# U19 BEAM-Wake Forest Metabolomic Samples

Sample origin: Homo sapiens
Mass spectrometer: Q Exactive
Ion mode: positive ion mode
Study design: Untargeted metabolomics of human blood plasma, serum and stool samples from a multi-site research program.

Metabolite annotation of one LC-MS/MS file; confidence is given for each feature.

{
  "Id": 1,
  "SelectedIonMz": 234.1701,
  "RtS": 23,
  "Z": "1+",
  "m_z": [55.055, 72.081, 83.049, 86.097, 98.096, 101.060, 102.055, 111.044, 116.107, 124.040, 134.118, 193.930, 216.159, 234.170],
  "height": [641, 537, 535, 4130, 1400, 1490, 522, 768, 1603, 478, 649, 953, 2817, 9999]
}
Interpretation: Likely formula C11H23NO4 ([M+H]+, ion C11H24NO4+). Estimated probability 0.81.
Annotated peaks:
  55.055: C4H7+
  72.081: C4H10N+
  83.049: C5H7O+
  86.097: C5H12N+
  98.096: C6H12N+
  101.060: C5H9O2+
  102.055: C4H8NO2+
  111.044: C6H7O2+
  116.107: C6H14NO+
  134.118: C6H16NO2+
  216.159: C11H22NO3+ loss of H2O
  234.170: C11H24NO4+ (precursor)

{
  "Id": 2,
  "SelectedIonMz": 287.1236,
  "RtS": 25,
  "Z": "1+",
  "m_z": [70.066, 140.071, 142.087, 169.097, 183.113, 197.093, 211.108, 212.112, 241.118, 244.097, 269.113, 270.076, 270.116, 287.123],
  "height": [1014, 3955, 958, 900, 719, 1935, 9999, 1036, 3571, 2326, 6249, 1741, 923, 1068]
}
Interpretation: Likely formula C12H18N2O6 ([M+H]+, ion C12H19N2O6+). Estimated probability 0.81.
Annotated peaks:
  70.066: C4H8N+
  140.071: C7H10NO2+
  142.087: C7H12NO2+
  169.097: C8H13N2O2+
  183.113: C9H15N2O2+
  197.093: C9H13N2O3+ loss of C3H6O3
  211.108: C10H15N2O3+ loss of C2H4O3
  241.118: C11H17N2O4+ loss of CH2O2
  269.113: C12H17N2O5+ loss of H2O
  287.123: C12H19N2O6+ (precursor)

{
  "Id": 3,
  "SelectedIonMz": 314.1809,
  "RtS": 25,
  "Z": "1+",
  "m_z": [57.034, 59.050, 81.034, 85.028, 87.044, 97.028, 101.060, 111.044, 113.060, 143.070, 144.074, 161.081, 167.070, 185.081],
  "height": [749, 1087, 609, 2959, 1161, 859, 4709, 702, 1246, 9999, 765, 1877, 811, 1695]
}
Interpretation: Likely formula C12H24O8 ([M+NH4]+, ion C12H28NO8+). Estimated probability 0.81.
Annotated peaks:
  57.034: C3H5O+
  59.050: C3H7O+
  81.034: C5H5O+
  85.028: C4H5O2+
  87.044: C4H7O2+
  97.028: C5H5O2+
  101.060: C5H9O2+
  111.044: C6H7O2+
  113.060: C6H9O2+
  143.070: C7H11O3+
  161.081: C7H13O4+
  167.070: C9H11O3+
  185.081: C9H13O4+

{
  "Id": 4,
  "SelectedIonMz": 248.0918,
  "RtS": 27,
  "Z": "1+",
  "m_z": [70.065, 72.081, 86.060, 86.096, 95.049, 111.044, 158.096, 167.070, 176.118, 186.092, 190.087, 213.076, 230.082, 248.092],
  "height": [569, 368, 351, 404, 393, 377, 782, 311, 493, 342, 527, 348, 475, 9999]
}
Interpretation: Composition C13H14NO4+; not identified further. Estimated probability 0.98.
Annotated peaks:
  70.065: C4H8N+
  86.060: C4H8NO+
  95.049: C6H7O+
  111.044: C6H7O2+
  158.096: C11H12N+ loss of C2H2O4
  167.070: C9H11O3+ loss of C4H3NO
  186.092: C12H12NO+ loss of CH2O3
  190.087: C11H12NO2+ loss of C2H2O2
  230.082: C13H12NO3+ loss of H2O
  248.092: C13H14NO4+ (precursor)

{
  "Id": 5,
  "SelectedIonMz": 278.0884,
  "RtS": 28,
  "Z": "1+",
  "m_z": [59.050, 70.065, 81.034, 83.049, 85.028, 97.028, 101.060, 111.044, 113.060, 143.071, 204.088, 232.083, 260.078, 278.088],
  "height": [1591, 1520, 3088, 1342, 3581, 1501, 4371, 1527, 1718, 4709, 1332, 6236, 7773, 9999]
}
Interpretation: C11H12N5O4+ fits the precursor and fragments; [M+H]+ of C11H11N5O4. Structure not assigned.
Annotated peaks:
  59.050: C3H7O+
  70.065: C4H8N+
  81.034: C5H5O+
  83.049: C5H7O+
  85.028: C4H5O2+
  97.028: C5H5O2+
  101.060: C5H9O2+
  111.044: C6H7O2+
  113.060: C6H9O2+
  204.088: C9H10N5O+ loss of C2H2O3
  232.083: C10H10N5O2+ loss of CH2O2
  260.078: C11H10N5O3+ loss of H2O
  278.088: C11H12N5O4+ (precursor)

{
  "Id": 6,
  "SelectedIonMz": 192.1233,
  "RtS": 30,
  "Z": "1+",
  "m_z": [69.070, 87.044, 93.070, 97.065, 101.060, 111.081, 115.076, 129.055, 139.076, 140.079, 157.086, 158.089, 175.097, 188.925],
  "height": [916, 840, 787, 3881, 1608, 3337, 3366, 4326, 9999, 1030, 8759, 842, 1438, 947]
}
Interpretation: Composition C8H18NO4+; not identified further. Estimated probability 1.00.
Annotated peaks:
  69.070: C5H9+
  87.044: C4H7O2+
  93.070: C7H9+ loss of CH9NO4
  97.065: C6H9O+ loss of C2H9NO3
  101.060: C5H9O2+ loss of C3H9NO2
  111.081: C7H11O+ loss of CH7NO3
  115.076: C6H11O2+ loss of C2H7NO2
  129.055: C6H9O3+ loss of C2H9NO
  139.076: C8H11O2+ loss of 2 H2O + NH3
  157.086: C8H13O3+ loss of H2O + NH3
  175.097: C8H15O4+ loss of NH3

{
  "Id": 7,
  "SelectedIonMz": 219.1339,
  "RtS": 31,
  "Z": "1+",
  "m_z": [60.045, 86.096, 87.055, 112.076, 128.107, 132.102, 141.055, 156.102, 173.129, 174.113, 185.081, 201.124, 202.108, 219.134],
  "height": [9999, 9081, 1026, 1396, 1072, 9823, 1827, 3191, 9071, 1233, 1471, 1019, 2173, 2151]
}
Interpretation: Likely formula C9H18N2O4 ([M+H]+, ion C9H19N2O4+). Estimated probability 0.99.
Annotated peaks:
  60.045: C2H6NO+
  86.096: C5H12N+
  87.055: C3H7N2O+
  112.076: C6H10NO+
  128.107: C7H14NO+ loss of C2H5NO3
  132.102: C6H14NO2+ loss of C3H5NO2
  141.055: C7H9O3+ loss of C2H10N2O
  156.102: C8H14NO2+ loss of CH5NO2
  173.129: C8H17N2O2+ loss of CH2O2
  174.113: C8H16NO3+ loss of CH3NO
  201.124: C9H17N2O3+ loss of H2O
  202.108: C9H16NO4+ loss of NH3
  219.134: C9H19N2O4+ (precursor)
Candidates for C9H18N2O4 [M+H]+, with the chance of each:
  6% Ser-Ile, CCC(C)C(NC(=O)C(N)CO)C(=O)O
  5% Serylleucine, CC(C)CC(NC(=O)C(N)CO)C(=O)O
  89% not listed

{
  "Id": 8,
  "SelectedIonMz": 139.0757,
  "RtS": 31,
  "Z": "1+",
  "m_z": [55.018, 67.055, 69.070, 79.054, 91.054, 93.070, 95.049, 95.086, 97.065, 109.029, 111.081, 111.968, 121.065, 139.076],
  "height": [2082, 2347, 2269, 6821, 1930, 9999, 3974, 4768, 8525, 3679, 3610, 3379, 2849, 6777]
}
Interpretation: Composition C8H11O2+; not identified further. Estimated probability 0.95.
Annotated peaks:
  55.018: C3H3O+ loss of C5H8O
  67.055: C5H7+ loss of C3H4O2
  69.070: C5H9+ loss of C3H2O2
  79.054: C6H7+ loss of C2H4O2
  91.054: C7H7+ loss of CH4O2
  93.070: C7H9+ loss of CH2O2
  95.049: C6H7O+ loss of C2H4O
  95.086: C7H11+ loss of CO2
  97.065: C6H9O+ loss of C2H2O
  109.029: C6H5O2+ loss of C2H6
  111.081: C7H11O+ loss of CO
  121.065: C8H9O+ loss of H2O
  139.076: C8H11O2+ (precursor)

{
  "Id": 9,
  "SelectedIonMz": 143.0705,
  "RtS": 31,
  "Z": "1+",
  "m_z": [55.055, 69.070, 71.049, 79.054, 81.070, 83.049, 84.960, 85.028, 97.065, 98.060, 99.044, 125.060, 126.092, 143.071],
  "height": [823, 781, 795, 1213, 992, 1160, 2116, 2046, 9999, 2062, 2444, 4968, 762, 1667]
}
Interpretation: Composition C7H11O3+; not identified further. Estimated probability 0.99. May be an in-source fragment of 5.
Annotated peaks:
  55.055: C4H7+ loss of C3H4O3
  69.070: C5H9+ loss of C2H2O3
  71.049: C4H7O+ loss of C3H4O2
  79.054: C6H7+ loss of CH2O2 + H2O
  81.070: C6H9+ loss of CH2O3
  83.049: C5H7O+ loss of C2H4O2
  85.028: C4H5O2+ loss of C3H6O
  97.065: C6H9O+ loss of CH2O2
  99.044: C5H7O2+ loss of C2H4O
  125.060: C7H9O2+ loss of H2O
  143.071: C7H11O3+ (precursor)

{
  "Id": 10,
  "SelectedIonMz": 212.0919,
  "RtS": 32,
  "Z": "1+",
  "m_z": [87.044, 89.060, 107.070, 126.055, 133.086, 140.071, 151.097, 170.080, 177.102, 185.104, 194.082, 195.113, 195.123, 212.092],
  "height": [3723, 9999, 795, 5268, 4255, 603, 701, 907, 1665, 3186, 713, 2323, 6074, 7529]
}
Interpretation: Composition C10H14NO4+; not identified further. Estimated probability 1.00.
Annotated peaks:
  87.044: C4H7O2+
  89.060: C4H9O2+
  107.070: C4H11O3+
  126.055: C6H8NO2+ loss of C4H6O2
  140.071: C7H10NO2+ loss of C3H4O2
  194.082: C10H12NO3+ loss of H2O
  212.092: C10H14NO4+ (precursor)

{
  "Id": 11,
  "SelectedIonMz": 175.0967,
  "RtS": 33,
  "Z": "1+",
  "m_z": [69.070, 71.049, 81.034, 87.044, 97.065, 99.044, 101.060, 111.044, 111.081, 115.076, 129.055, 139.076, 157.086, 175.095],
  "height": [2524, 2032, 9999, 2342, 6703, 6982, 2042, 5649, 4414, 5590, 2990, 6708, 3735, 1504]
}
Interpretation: Composition C8H15O4+; not identified further. Estimated probability 0.99.
Annotated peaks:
  69.070: C5H9+
  71.049: C4H7O+
  81.034: C5H5O+ loss of C3H10O3
  87.044: C4H7O2+ loss of C4H8O2
  97.065: C6H9O+ loss of C2H6O3
  99.044: C5H7O2+ loss of C3H8O2
  101.060: C5H9O2+ loss of C3H6O2
  111.044: C6H7O2+ loss of C2H8O2
  111.081: C7H11O+ loss of CH2O2 + H2O
  115.076: C6H11O2+ loss of C2H4O2
  129.055: C6H9O3+ loss of C2H6O
  139.076: C8H11O2+ loss of 2 H2O
  157.086: C8H13O3+ loss of H2O
  175.095: C8H15O4+ (precursor)

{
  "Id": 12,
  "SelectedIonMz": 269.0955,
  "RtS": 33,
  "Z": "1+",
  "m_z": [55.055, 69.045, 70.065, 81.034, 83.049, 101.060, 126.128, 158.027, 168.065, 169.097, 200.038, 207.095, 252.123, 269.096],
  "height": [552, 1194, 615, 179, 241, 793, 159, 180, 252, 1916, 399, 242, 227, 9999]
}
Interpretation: Formula C12H16N2O3S ([M+H]+), rings plus double bonds: 6. No structure assigned.
Annotated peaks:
  55.055: C4H7+
  69.045: C3H5N2+
  70.065: C4H8N+
  81.034: C5H5O+
  83.049: C5H7O+
  101.060: C5H9O2+
  158.027: C6H8NO2S+
  168.065: C8H10NO3+
  169.097: C8H13N2O2+ loss of C4H4OS
  200.038: C8H10NO3S+ loss of C4H7N
  207.095: C11H15N2S+ loss of CH2O3
  269.096: C12H17N2O3S+ (precursor)
